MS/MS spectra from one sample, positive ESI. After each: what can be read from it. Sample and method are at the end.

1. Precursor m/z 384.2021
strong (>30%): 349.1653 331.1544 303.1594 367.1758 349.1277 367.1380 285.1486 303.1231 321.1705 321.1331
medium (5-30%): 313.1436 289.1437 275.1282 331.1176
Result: C19H30NO7+; most likely C19H26O7 as [M+NH4]+. No structure assigned. Confidence 0.97. Observed at 352 s.
Peak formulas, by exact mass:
m/z 275.1282 C16H19O4+
m/z 285.1486 C18H21O3+ (loss of CH9NO4)
m/z 289.1437 C17H21O4+ (loss of C2H9NO3)
m/z 303.1231 C17H19O5+ (loss of C2H11NO2)
m/z 303.1594 C18H23O4+ (loss of CH7NO3)
m/z 313.1436 C19H21O4+ (loss of H9NO3)
m/z 321.1331 C17H21O6+ (loss of C2H9NO)
m/z 321.1705 C18H25O5+ (loss of CH5NO2)
m/z 331.1544 C19H23O5+ (loss of 2 H2O + NH3)
m/z 349.1653 C19H25O6+ (loss of H2O + NH3)
m/z 367.1758 C19H27O7+ (loss of NH3)

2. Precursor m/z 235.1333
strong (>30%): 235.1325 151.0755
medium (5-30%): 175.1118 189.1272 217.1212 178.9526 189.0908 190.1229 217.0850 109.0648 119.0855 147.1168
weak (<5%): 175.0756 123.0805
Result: The ion is C14H19O3+. Confidence 1.00. Observed at 352 s.
Peak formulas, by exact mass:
m/z 109.0648 C7H9O+
m/z 119.0855 C9H11+
m/z 147.1168 C11H15+ (loss of C3H4O3)
m/z 151.0755 C9H11O2+ (loss of C5H8O)
m/z 175.0756 C11H11O2+ (loss of C3H8O)
m/z 175.1118 C12H15O+ (loss of C2H4O2)
m/z 189.0908 C12H13O2+ (loss of C2H6O)
m/z 189.1272 C13H17O+ (loss of CH2O2)
m/z 235.1325 precursor

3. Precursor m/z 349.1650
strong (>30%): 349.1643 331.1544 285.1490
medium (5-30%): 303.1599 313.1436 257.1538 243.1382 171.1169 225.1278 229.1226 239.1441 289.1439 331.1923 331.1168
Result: The ion is C19H25O6+. Confidence 1.00. Observed at 353 s.
Peak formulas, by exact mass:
m/z 171.1169 C13H15+
m/z 225.1278 C16H17O+
m/z 229.1226 C15H17O2+
m/z 239.1441 C17H19O+
m/z 243.1382 C16H19O2+
m/z 257.1538 C17H21O2+ (loss of C2H4O4)
m/z 285.1490 C18H21O3+ (loss of CH2O2 + H2O)
m/z 289.1439 C17H21O4+ (loss of C2H4O2)
m/z 303.1599 C18H23O4+ (loss of CH2O2)
m/z 313.1436 C19H21O4+ (loss of 2 H2O)
m/z 331.1544 C19H23O5+ (loss of H2O)
m/z 349.1643 precursor

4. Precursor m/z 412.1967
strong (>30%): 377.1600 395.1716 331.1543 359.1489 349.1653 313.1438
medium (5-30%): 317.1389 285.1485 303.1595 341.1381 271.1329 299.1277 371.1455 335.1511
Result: C20H30NO8+; most likely C20H26O8 as [M+NH4]+. No structure assigned. Confidence 0.97. Observed at 353 s.
Peak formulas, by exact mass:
m/z 271.1329 C17H19O3+
m/z 285.1485 C18H21O3+
m/z 299.1277 C18H19O4+
m/z 303.1595 C18H23O4+
m/z 313.1438 C19H21O4+ (loss of CH9NO4)
m/z 317.1389 C18H21O5+ (loss of C2H9NO3)
m/z 331.1543 C19H23O5+ (loss of CH7NO3)
m/z 341.1381 C20H21O5+ (loss of H9NO3)
m/z 349.1653 C19H25O6+ (loss of CH5NO2)
m/z 359.1489 C20H23O6+ (loss of 2 H2O + NH3)
m/z 377.1600 C20H25O7+ (loss of H2O + NH3)

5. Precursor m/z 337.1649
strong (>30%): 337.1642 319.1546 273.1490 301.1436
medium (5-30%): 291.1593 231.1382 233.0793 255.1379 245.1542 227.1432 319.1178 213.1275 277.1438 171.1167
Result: The ion is C18H25O6+. Confidence 1.00. Observed at 353 s.
Peak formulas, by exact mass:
m/z 171.1167 C13H15+
m/z 213.1275 C15H17O+
m/z 227.1432 C16H19O+
m/z 231.1382 C15H19O2+
m/z 245.1542 C16H21O2+ (loss of C2H4O4)
m/z 255.1379 C17H19O2+ (loss of CH6O4)
m/z 273.1490 C17H21O3+ (loss of CH2O2 + H2O)
m/z 277.1438 C16H21O4+ (loss of C2H4O2)
m/z 291.1593 C17H23O4+ (loss of CH2O2)
m/z 301.1436 C18H21O4+ (loss of 2 H2O)
m/z 319.1546 C18H23O5+ (loss of H2O)
m/z 337.1642 precursor

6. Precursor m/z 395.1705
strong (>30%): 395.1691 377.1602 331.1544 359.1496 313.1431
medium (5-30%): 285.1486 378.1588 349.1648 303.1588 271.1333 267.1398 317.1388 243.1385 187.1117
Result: The ion is C20H27O8+. Confidence 1.00. Observed at 354 s.
Peak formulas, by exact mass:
m/z 187.1117 C13H15O+
m/z 243.1385 C16H19O2+
m/z 271.1333 C17H19O3+
m/z 285.1486 C18H21O3+
m/z 303.1588 C18H23O4+ (loss of C2H4O4)
m/z 313.1431 C19H21O4+ (loss of CH6O4)
m/z 317.1388 C18H21O5+ (loss of C2H6O3)
m/z 331.1544 C19H23O5+ (loss of CH2O2 + H2O)
m/z 349.1648 C19H25O6+ (loss of CH2O2)
m/z 359.1496 C20H23O6+ (loss of 2 H2O)
m/z 377.1602 C20H25O7+ (loss of H2O)
m/z 395.1691 precursor

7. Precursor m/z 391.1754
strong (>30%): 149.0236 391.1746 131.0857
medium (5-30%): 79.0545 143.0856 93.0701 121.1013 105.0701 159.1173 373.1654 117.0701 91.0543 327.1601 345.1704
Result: C21H27O7+; most likely C21H26O7 as [M+H]+. No structure assigned. Confidence 0.72. Observed at 356 s.
Peak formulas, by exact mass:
m/z 79.0545 C6H7+
m/z 91.0543 C7H7+
m/z 93.0701 C7H9+
m/z 105.0701 C8H9+
m/z 117.0701 C9H9+
m/z 121.1013 C9H13+
m/z 131.0857 C10H11+
m/z 143.0856 C11H11+
m/z 149.0236 C8H5O3+
m/z 159.1173 C12H15+
m/z 327.1601 C20H23O4+ (loss of CH2O2 + H2O)
m/z 345.1704 C20H25O5+ (loss of CH2O2)
m/z 373.1654 C21H25O6+ (loss of H2O)
m/z 391.1746 precursor

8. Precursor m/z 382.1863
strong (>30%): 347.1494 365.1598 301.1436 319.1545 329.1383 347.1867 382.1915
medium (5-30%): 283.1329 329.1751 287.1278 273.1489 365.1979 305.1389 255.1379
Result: C19H28NO7+; most likely C19H24O7 as [M+NH4]+. No structure assigned. Confidence 0.95. Observed at 356 s.
Peak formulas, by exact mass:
m/z 255.1379 C17H19O2+
m/z 273.1489 C17H21O3+
m/z 283.1329 C18H19O3+ (loss of CH9NO4)
m/z 287.1278 C17H19O4+ (loss of C2H9NO3)
m/z 301.1436 C18H21O4+ (loss of CH7NO3)
m/z 305.1389 C17H21O5+ (loss of C2H7NO2)
m/z 319.1545 C18H23O5+ (loss of CH5NO2)
m/z 329.1383 C19H21O5+ (loss of 2 H2O + NH3)
m/z 347.1494 C19H23O6+ (loss of H2O + NH3)
m/z 365.1598 C19H25O7+ (loss of NH3)

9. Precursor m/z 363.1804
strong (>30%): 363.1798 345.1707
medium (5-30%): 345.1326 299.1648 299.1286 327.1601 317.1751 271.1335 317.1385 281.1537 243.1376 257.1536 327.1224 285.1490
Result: C20H27O6+; most likely C20H26O6 as [M+H]+. No structure assigned. Confidence 0.90. Observed at 357 s.
Peak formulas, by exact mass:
m/z 243.1376 C16H19O2+
m/z 257.1536 C17H21O2+
m/z 271.1335 C17H19O3+ (loss of C3H8O3)
m/z 281.1537 C19H21O2+ (loss of CH6O4)
m/z 285.1490 C18H21O3+ (loss of C2H6O3)
m/z 299.1286 C18H19O4+ (loss of C2H8O2)
m/z 299.1648 C19H23O3+ (loss of CH2O2 + H2O)
m/z 317.1385 C18H21O5+ (loss of C2H6O)
m/z 317.1751 C19H25O4+ (loss of CH2O2)
m/z 327.1601 C20H23O4+ (loss of 2 H2O)
m/z 345.1707 C20H25O5+ (loss of H2O)
m/z 363.1798 precursor

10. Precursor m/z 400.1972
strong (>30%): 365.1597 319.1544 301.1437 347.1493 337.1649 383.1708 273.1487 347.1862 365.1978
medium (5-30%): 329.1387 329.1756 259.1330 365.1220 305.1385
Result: C19H30NO8+; most likely C19H26O8 as [M+NH4]+. No structure assigned. Confidence 0.96. Observed at 357 s.
Peak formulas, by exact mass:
m/z 259.1330 C16H19O3+
m/z 273.1487 C17H21O3+
m/z 301.1437 C18H21O4+ (loss of CH9NO4)
m/z 305.1385 C17H21O5+ (loss of C2H9NO3)
m/z 319.1544 C18H23O5+ (loss of CH7NO3)
m/z 329.1387 C19H21O5+ (loss of H9NO3)
m/z 337.1649 C18H25O6+ (loss of CH5NO2)
m/z 347.1493 C19H23O6+ (loss of 2 H2O + NH3)
m/z 365.1597 C19H25O7+ (loss of H2O + NH3)
m/z 383.1708 C19H27O8+ (loss of NH3)

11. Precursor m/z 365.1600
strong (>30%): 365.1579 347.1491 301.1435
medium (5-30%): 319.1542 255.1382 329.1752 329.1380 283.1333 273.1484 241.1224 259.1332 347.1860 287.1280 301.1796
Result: The ion is C19H25O7+. Confidence 1.00. Observed at 357 s.
Peak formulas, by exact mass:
m/z 241.1224 C16H17O2+
m/z 255.1382 C17H19O2+
m/z 259.1332 C16H19O3+
m/z 273.1484 C17H21O3+ (loss of C2H4O4)
m/z 283.1333 C18H19O3+ (loss of CH6O4)
m/z 287.1280 C17H19O4+ (loss of C2H6O3)
m/z 301.1435 C18H21O4+ (loss of CH2O2 + H2O)
m/z 319.1542 C18H23O5+ (loss of CH2O2)
m/z 329.1380 C19H21O5+ (loss of 2 H2O)
m/z 347.1491 C19H23O6+ (loss of H2O)
m/z 365.1579 precursor

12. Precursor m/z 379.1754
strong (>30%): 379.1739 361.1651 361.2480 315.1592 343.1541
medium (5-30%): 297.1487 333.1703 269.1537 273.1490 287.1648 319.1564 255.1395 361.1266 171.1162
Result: C20H27O7+; most likely C20H26O7 as [M+H]+. No structure assigned. Confidence 0.95. Observed at 358 s.
Peak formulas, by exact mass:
m/z 171.1162 C13H15+
m/z 269.1537 C18H21O2+
m/z 273.1490 C17H21O3+
m/z 287.1648 C18H23O3+ (loss of C2H4O4)
m/z 297.1487 C19H21O3+ (loss of CH6O4)
m/z 315.1592 C19H23O4+ (loss of CH2O2 + H2O)
m/z 333.1703 C19H25O5+ (loss of CH2O2)
m/z 343.1541 C20H23O5+ (loss of 2 H2O)
m/z 361.1651 C20H25O6+ (loss of H2O)
m/z 379.1739 precursor

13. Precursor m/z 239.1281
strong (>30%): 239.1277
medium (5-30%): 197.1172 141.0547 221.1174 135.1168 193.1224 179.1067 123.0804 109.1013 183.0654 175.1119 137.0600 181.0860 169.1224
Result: The ion is C13H19O4+. Confidence 1.00. Observed at 358 s.
Peak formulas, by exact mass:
m/z 109.1013 C8H13+
m/z 135.1168 C10H15+
m/z 137.0600 C8H9O2+
m/z 141.0547 C7H9O3+ (loss of C6H10O)
m/z 169.1224 C10H17O2+ (loss of C3H2O2)
m/z 175.1119 C12H15O+ (loss of CH2O2 + H2O)
m/z 179.1067 C11H15O2+ (loss of C2H4O2)
m/z 181.0860 C10H13O3+ (loss of C3H6O)
m/z 183.0654 C9H11O4+ (loss of C4H8)
m/z 193.1224 C12H17O2+ (loss of CH2O2)
m/z 197.1172 C11H17O3+ (loss of C2H2O)
m/z 221.1174 C13H17O3+ (loss of H2O)
m/z 239.1277 precursor

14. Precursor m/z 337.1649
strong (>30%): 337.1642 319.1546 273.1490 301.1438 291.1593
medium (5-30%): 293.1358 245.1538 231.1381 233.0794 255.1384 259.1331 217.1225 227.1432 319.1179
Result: The ion is C18H25O6+. Confidence 1.00. Observed at 359 s.
Peak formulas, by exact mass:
m/z 217.1225 C14H17O2+
m/z 227.1432 C16H19O+
m/z 231.1381 C15H19O2+
m/z 245.1538 C16H21O2+ (loss of C2H4O4)
m/z 255.1384 C17H19O2+ (loss of CH6O4)
m/z 259.1331 C16H19O3+ (loss of C2H6O3)
m/z 273.1490 C17H21O3+ (loss of CH2O2 + H2O)
m/z 291.1593 C17H23O4+ (loss of CH2O2)
m/z 301.1438 C18H21O4+ (loss of 2 H2O)
m/z 319.1546 C18H23O5+ (loss of H2O)
m/z 337.1642 precursor

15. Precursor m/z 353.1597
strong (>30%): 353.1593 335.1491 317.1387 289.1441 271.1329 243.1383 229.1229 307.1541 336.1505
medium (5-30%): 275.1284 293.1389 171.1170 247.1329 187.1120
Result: C18H25O7+; most likely C18H24O7 as [M+H]+. No structure assigned. Confidence 0.87. Observed at 359 s.
Peak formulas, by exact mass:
m/z 171.1170 C13H15+
m/z 187.1120 C13H15O+
m/z 229.1229 C15H17O2+
m/z 243.1383 C16H19O2+
m/z 247.1329 C15H19O3+
m/z 271.1329 C17H19O3+ (loss of CH6O4)
m/z 275.1284 C16H19O4+ (loss of C2H6O3)
m/z 289.1441 C17H21O4+ (loss of CH2O2 + H2O)
m/z 293.1389 C16H21O5+ (loss of C2H4O2)
m/z 307.1541 C17H23O5+ (loss of CH2O2)
m/z 317.1387 C18H21O5+ (loss of 2 H2O)
m/z 335.1491 C18H23O6+ (loss of H2O)
m/z 353.1593 precursor

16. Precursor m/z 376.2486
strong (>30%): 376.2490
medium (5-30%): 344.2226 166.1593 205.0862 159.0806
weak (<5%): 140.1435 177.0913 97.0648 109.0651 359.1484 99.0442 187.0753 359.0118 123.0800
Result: The ion is C22H34NO4+. Confidence 0.99. Observed at 359 s.
Peak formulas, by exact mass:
m/z 97.0648 C6H9O+
m/z 99.0442 C5H7O2+
m/z 109.0651 C7H9O+
m/z 140.1435 C9H18N+
m/z 159.0806 C11H11O+
m/z 166.1593 C11H20N+
m/z 177.0913 C11H13O2+
m/z 187.0753 C12H11O2+
m/z 205.0862 C12H13O3+
m/z 344.2226 C21H30NO3+ (loss of CH4O)
m/z 376.2490 precursor

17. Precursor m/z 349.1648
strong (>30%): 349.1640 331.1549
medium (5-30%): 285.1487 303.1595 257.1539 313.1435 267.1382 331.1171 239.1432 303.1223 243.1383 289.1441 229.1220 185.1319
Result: The ion is C19H25O6+. Confidence 1.00. Observed at 360 s.
Peak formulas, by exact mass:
m/z 185.1319 C14H17+
m/z 229.1220 C15H17O2+
m/z 239.1432 C17H19O+
m/z 243.1383 C16H19O2+
m/z 257.1539 C17H21O2+ (loss of C2H4O4)
m/z 267.1382 C18H19O2+ (loss of CH6O4)
m/z 285.1487 C18H21O3+ (loss of CH2O2 + H2O)
m/z 289.1441 C17H21O4+ (loss of C2H4O2)
m/z 303.1223 C17H19O5+ (loss of C2H6O)
m/z 303.1595 C18H23O4+ (loss of CH2O2)
m/z 313.1435 C19H21O4+ (loss of 2 H2O)
m/z 331.1549 C19H23O5+ (loss of H2O)
m/z 349.1640 precursor

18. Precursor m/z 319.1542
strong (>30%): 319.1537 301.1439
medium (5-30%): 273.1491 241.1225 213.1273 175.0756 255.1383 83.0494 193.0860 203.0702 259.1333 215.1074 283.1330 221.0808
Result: The ion is C18H23O5+. Possibly formed in the source. Confidence 1.00. Co-elutes with scan 12, which gives this ion as a fragment: possibly formed in the source. Observed at 360 s.
Peak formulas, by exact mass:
m/z 83.0494 C5H7O+
m/z 175.0756 C11H11O2+
m/z 193.0860 C11H13O3+
m/z 203.0702 C12H11O3+
m/z 213.1273 C15H17O+
m/z 215.1074 C14H15O2+
m/z 221.0808 C12H13O4+ (loss of C6H10O)
m/z 241.1225 C16H17O2+ (loss of C2H6O3)
m/z 255.1383 C17H19O2+ (loss of CH2O2 + H2O)
m/z 259.1333 C16H19O3+ (loss of C2H4O2)
m/z 273.1491 C17H21O3+ (loss of CH2O2)
m/z 283.1330 C18H19O3+ (loss of 2 H2O)
m/z 301.1439 C18H21O4+ (loss of H2O)
m/z 319.1537 precursor

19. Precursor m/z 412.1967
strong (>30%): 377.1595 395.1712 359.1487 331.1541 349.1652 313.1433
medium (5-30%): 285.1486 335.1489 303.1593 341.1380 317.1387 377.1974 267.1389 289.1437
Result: C20H30NO8+; most likely C20H26O8 as [M+NH4]+. No structure assigned. Confidence 0.98. Observed at 360 s.
Peak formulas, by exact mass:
m/z 267.1389 C18H19O2+
m/z 285.1486 C18H21O3+
m/z 289.1437 C17H21O4+
m/z 303.1593 C18H23O4+
m/z 313.1433 C19H21O4+ (loss of CH9NO4)
m/z 317.1387 C18H21O5+ (loss of C2H9NO3)
m/z 331.1541 C19H23O5+ (loss of CH7NO3)
m/z 335.1489 C18H23O6+ (loss of C2H7NO2)
m/z 341.1380 C20H21O5+ (loss of H9NO3)
m/z 349.1652 C19H25O6+ (loss of CH5NO2)
m/z 359.1487 C20H23O6+ (loss of 2 H2O + NH3)
m/z 377.1595 C20H25O7+ (loss of H2O + NH3)
m/z 395.1712 C20H27O8+ (loss of NH3)

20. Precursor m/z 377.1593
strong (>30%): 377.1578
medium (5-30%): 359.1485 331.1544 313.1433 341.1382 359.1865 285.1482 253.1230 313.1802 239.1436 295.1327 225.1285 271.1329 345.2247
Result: The ion is C20H25O7+. Confidence 1.00. Observed at 361 s.
Peak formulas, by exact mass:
m/z 225.1285 C16H17O+
m/z 239.1436 C17H19O+
m/z 253.1230 C17H17O2+
m/z 271.1329 C17H19O3+
m/z 285.1482 C18H21O3+ (loss of C2H4O4)
m/z 295.1327 C19H19O3+ (loss of CH6O4)
m/z 313.1433 C19H21O4+ (loss of CH2O2 + H2O)
m/z 331.1544 C19H23O5+ (loss of CH2O2)
m/z 341.1382 C20H21O5+ (loss of 2 H2O)
m/z 359.1485 C20H23O6+ (loss of H2O)
m/z 377.1578 precursor

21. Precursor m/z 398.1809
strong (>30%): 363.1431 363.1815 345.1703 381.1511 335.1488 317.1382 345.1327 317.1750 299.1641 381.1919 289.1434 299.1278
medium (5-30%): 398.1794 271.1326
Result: C19H28NO8+; most likely C19H24O8 as [M+NH4]+. No structure assigned. Confidence 0.97. Observed at 362 s.
Peak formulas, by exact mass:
m/z 271.1326 C17H19O3+
m/z 289.1434 C17H21O4+
m/z 299.1278 C18H19O4+ (loss of CH9NO4)
m/z 317.1382 C18H21O5+ (loss of CH7NO3)
m/z 335.1488 C18H23O6+ (loss of CH5NO2)
m/z 345.1327 C19H21O6+ (loss of 2 H2O + NH3)
m/z 363.1431 C19H23O7+ (loss of H2O + NH3)
m/z 398.1794 precursor

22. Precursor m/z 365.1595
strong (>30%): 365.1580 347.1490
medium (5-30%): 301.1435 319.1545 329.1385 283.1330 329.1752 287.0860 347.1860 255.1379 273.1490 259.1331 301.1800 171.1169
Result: The ion is C19H25O7+. Confidence 1.00. Observed at 363 s.
Peak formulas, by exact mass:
m/z 171.1169 C13H15+
m/z 255.1379 C17H19O2+
m/z 259.1331 C16H19O3+
m/z 273.1490 C17H21O3+ (loss of C2H4O4)
m/z 283.1330 C18H19O3+ (loss of CH6O4)
m/z 301.1435 C18H21O4+ (loss of CH2O2 + H2O)
m/z 319.1545 C18H23O5+ (loss of CH2O2)
m/z 329.1385 C19H21O5+ (loss of 2 H2O)
m/z 347.1490 C19H23O6+ (loss of H2O)
m/z 365.1580 precursor

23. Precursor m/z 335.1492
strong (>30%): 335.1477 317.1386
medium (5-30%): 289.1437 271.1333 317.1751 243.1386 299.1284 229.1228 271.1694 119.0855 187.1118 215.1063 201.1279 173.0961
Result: The ion is C18H23O6+. Confidence 1.00. Observed at 364 s.
Peak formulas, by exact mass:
m/z 119.0855 C9H11+
m/z 173.0961 C12H13O+
m/z 187.1118 C13H15O+
m/z 201.1279 C14H17O+
m/z 215.1063 C14H15O2+
m/z 229.1228 C15H17O2+
m/z 243.1386 C16H19O2+ (loss of C2H4O4)
m/z 271.1333 C17H19O3+ (loss of CH2O2 + H2O)
m/z 289.1437 C17H21O4+ (loss of CH2O2)
m/z 299.1284 C18H19O4+ (loss of 2 H2O)
m/z 317.1386 C18H21O5+ (loss of H2O)
m/z 335.1477 precursor

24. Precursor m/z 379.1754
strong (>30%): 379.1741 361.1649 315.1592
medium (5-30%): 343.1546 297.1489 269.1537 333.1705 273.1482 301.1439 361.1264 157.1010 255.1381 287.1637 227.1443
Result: C20H27O7+; most likely C20H26O7 as [M+H]+. No structure assigned. Confidence 0.93. Observed at 364 s.
Peak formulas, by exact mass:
m/z 157.1010 C12H13+
m/z 255.1381 C17H19O2+
m/z 269.1537 C18H21O2+
m/z 273.1482 C17H21O3+
m/z 287.1637 C18H23O3+ (loss of C2H4O4)
m/z 297.1489 C19H21O3+ (loss of CH6O4)
m/z 301.1439 C18H21O4+ (loss of C2H6O3)
m/z 315.1592 C19H23O4+ (loss of CH2O2 + H2O)
m/z 333.1705 C19H25O5+ (loss of CH2O2)
m/z 343.1546 C20H23O5+ (loss of 2 H2O)
m/z 361.1649 C20H25O6+ (loss of H2O)
m/z 379.1741 precursor

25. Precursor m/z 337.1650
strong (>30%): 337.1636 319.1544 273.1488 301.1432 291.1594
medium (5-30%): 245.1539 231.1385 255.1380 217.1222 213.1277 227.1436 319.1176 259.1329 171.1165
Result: C18H25O6+; most likely C18H24O6 as [M+H]+. No structure assigned. Confidence 0.97. Observed at 365 s.
Peak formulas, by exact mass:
m/z 171.1165 C13H15+
m/z 213.1277 C15H17O+
m/z 217.1222 C14H17O2+
m/z 227.1436 C16H19O+
m/z 231.1385 C15H19O2+
m/z 245.1539 C16H21O2+ (loss of C2H4O4)
m/z 255.1380 C17H19O2+ (loss of CH6O4)
m/z 259.1329 C16H19O3+ (loss of C2H6O3)
m/z 273.1488 C17H21O3+ (loss of CH2O2 + H2O)
m/z 291.1594 C17H23O4+ (loss of CH2O2)
m/z 301.1432 C18H21O4+ (loss of 2 H2O)
m/z 319.1544 C18H23O5+ (loss of H2O)
m/z 337.1636 precursor

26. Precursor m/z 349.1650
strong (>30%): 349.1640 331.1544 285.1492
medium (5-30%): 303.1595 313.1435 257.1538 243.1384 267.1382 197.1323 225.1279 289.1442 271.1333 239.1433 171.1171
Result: The ion is C19H25O6+. Confidence 1.00. Observed at 366 s.
Peak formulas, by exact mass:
m/z 171.1171 C13H15+
m/z 197.1323 C15H17+
m/z 225.1279 C16H17O+
m/z 239.1433 C17H19O+
m/z 243.1384 C16H19O2+
m/z 257.1538 C17H21O2+ (loss of C2H4O4)
m/z 267.1382 C18H19O2+ (loss of CH6O4)
m/z 271.1333 C17H19O3+ (loss of C2H6O3)
m/z 285.1492 C18H21O3+ (loss of CH2O2 + H2O)
m/z 289.1442 C17H21O4+ (loss of C2H4O2)
m/z 303.1595 C18H23O4+ (loss of CH2O2)
m/z 313.1435 C19H21O4+ (loss of 2 H2O)
m/z 331.1544 C19H23O5+ (loss of H2O)
m/z 349.1640 precursor

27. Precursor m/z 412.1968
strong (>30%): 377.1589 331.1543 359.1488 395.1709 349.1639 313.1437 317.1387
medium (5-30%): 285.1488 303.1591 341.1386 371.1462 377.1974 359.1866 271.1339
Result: C20H30NO8+; most likely C20H26O8 as [M+NH4]+. No structure assigned. Confidence 0.97. Observed at 366 s.
Peak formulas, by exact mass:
m/z 271.1339 C17H19O3+
m/z 285.1488 C18H21O3+
m/z 303.1591 C18H23O4+
m/z 313.1437 C19H21O4+ (loss of CH9NO4)
m/z 317.1387 C18H21O5+ (loss of C2H9NO3)
m/z 331.1543 C19H23O5+ (loss of CH7NO3)
m/z 341.1386 C20H21O5+ (loss of H9NO3)
m/z 349.1639 C19H25O6+ (loss of CH5NO2)
m/z 359.1488 C20H23O6+ (loss of 2 H2O + NH3)
m/z 377.1589 C20H25O7+ (loss of H2O + NH3)
m/z 395.1709 C20H27O8+ (loss of NH3)

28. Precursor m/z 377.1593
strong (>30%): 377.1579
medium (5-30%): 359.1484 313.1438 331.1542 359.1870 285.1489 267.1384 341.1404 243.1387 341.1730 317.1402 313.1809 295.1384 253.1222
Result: The ion is C20H25O7+. Confidence 1.00. Observed at 367 s.
Peak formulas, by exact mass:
m/z 243.1387 C16H19O2+
m/z 253.1222 C17H17O2+
m/z 267.1384 C18H19O2+
m/z 285.1489 C18H21O3+ (loss of C2H4O4)
m/z 313.1438 C19H21O4+ (loss of CH2O2 + H2O)
m/z 331.1542 C19H23O5+ (loss of CH2O2)
m/z 359.1484 C20H23O6+ (loss of H2O)
m/z 377.1579 precursor

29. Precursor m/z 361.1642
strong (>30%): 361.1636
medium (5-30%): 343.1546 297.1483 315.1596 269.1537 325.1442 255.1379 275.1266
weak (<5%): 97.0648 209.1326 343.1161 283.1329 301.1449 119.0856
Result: The ion is C20H25O6+. Confidence 1.00. Observed at 367 s.
Peak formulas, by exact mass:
m/z 97.0648 C6H9O+
m/z 119.0856 C9H11+
m/z 209.1326 C16H17+
m/z 255.1379 C17H19O2+
m/z 269.1537 C18H21O2+ (loss of C2H4O4)
m/z 283.1329 C18H19O3+ (loss of C2H6O3)
m/z 297.1483 C19H21O3+ (loss of CH2O2 + H2O)
m/z 315.1596 C19H23O4+ (loss of CH2O2)
m/z 325.1442 C20H21O4+ (loss of 2 H2O)
m/z 343.1546 C20H23O5+ (loss of H2O)
m/z 361.1636 precursor

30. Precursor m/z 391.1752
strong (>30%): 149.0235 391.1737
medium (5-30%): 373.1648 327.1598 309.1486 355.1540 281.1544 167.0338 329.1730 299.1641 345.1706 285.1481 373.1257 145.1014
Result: C21H27O7+; most likely C21H26O7 as [M+H]+. No structure assigned. Confidence 0.74. Observed at 369 s.
Peak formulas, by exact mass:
m/z 145.1014 C11H13+
m/z 149.0235 C8H5O3+
m/z 167.0338 C8H7O4+
m/z 281.1544 C19H21O2+
m/z 285.1481 C18H21O3+
m/z 299.1641 C19H23O3+ (loss of C2H4O4)
m/z 309.1486 C20H21O3+ (loss of CH6O4)
m/z 327.1598 C20H23O4+ (loss of CH2O2 + H2O)
m/z 345.1706 C20H25O5+ (loss of CH2O2)
m/z 355.1540 C21H23O5+ (loss of 2 H2O)
m/z 373.1648 C21H25O6+ (loss of H2O)
m/z 391.1737 precursor
Candidates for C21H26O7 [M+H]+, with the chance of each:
Salvinorin B, COC(=O)C1CC(O)C(=O)C2C1(C)CCC1C(=O)OC(c3ccoc3)CC12C 0.24
C=C1CC23CC1(O)CCC2C12C=COC(O1)C(C)(C(=O)OC)C2C3C(=O)OC 0.10
CCOC(=O)C1CC(O)CC2C1C1CC3(OC(c4ccoc4)CC23C)C(=O)O1 0.06
none of these 0.60

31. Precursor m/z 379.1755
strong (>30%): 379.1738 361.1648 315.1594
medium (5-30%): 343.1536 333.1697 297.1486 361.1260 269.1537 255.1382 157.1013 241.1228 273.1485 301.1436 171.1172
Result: C20H27O7+; most likely C20H26O7 as [M+H]+. No structure assigned. Confidence 0.94. Observed at 370 s.
Peak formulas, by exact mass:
m/z 157.1013 C12H13+
m/z 171.1172 C13H15+
m/z 241.1228 C16H17O2+
m/z 255.1382 C17H19O2+
m/z 269.1537 C18H21O2+
m/z 273.1485 C17H21O3+
m/z 297.1486 C19H21O3+ (loss of CH6O4)
m/z 301.1436 C18H21O4+ (loss of C2H6O3)
m/z 315.1594 C19H23O4+ (loss of CH2O2 + H2O)
m/z 333.1697 C19H25O5+ (loss of CH2O2)
m/z 343.1536 C20H23O5+ (loss of 2 H2O)
m/z 361.1648 C20H25O6+ (loss of H2O)
m/z 379.1738 precursor

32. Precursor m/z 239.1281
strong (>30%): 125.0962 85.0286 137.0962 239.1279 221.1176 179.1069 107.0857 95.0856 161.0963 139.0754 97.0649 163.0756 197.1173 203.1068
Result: C13H19O4+; most likely C13H18O4 as [M+H]+. No structure assigned. Confidence 0.96. Observed at 370 s.
Peak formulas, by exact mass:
m/z 85.0286 C4H5O2+
m/z 95.0856 C7H11+
m/z 97.0649 C6H9O+
m/z 107.0857 C8H11+
m/z 125.0962 C8H13O+
m/z 137.0962 C9H13O+
m/z 139.0754 C8H11O2+
m/z 161.0963 C11H13O+ (loss of C2H6O3)
m/z 163.0756 C10H11O2+ (loss of C3H8O2)
m/z 179.1069 C11H15O2+ (loss of C2H4O2)
m/z 197.1173 C11H17O3+ (loss of C2H2O)
m/z 203.1068 C13H15O2+ (loss of 2 H2O)
m/z 221.1176 C13H17O3+ (loss of H2O)
m/z 239.1279 precursor

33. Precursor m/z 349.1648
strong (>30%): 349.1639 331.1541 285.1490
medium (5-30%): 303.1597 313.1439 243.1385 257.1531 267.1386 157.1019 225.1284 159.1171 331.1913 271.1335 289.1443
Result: The ion is C19H25O6+. Confidence 1.00. Observed at 372 s.
Peak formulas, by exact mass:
m/z 157.1019 C12H13+
m/z 159.1171 C12H15+
m/z 225.1284 C16H17O+
m/z 243.1385 C16H19O2+
m/z 257.1531 C17H21O2+ (loss of C2H4O4)
m/z 267.1386 C18H19O2+ (loss of CH6O4)
m/z 271.1335 C17H19O3+ (loss of C2H6O3)
m/z 285.1490 C18H21O3+ (loss of CH2O2 + H2O)
m/z 289.1443 C17H21O4+ (loss of C2H4O2)
m/z 303.1597 C18H23O4+ (loss of CH2O2)
m/z 313.1439 C19H21O4+ (loss of 2 H2O)
m/z 331.1541 C19H23O5+ (loss of H2O)
m/z 349.1639 precursor

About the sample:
Source given for the study: environmental samples
Instrument: Q Exactive
Setting: dark incubation experiment
Material: seawater dissolved organic matter extract
Extract: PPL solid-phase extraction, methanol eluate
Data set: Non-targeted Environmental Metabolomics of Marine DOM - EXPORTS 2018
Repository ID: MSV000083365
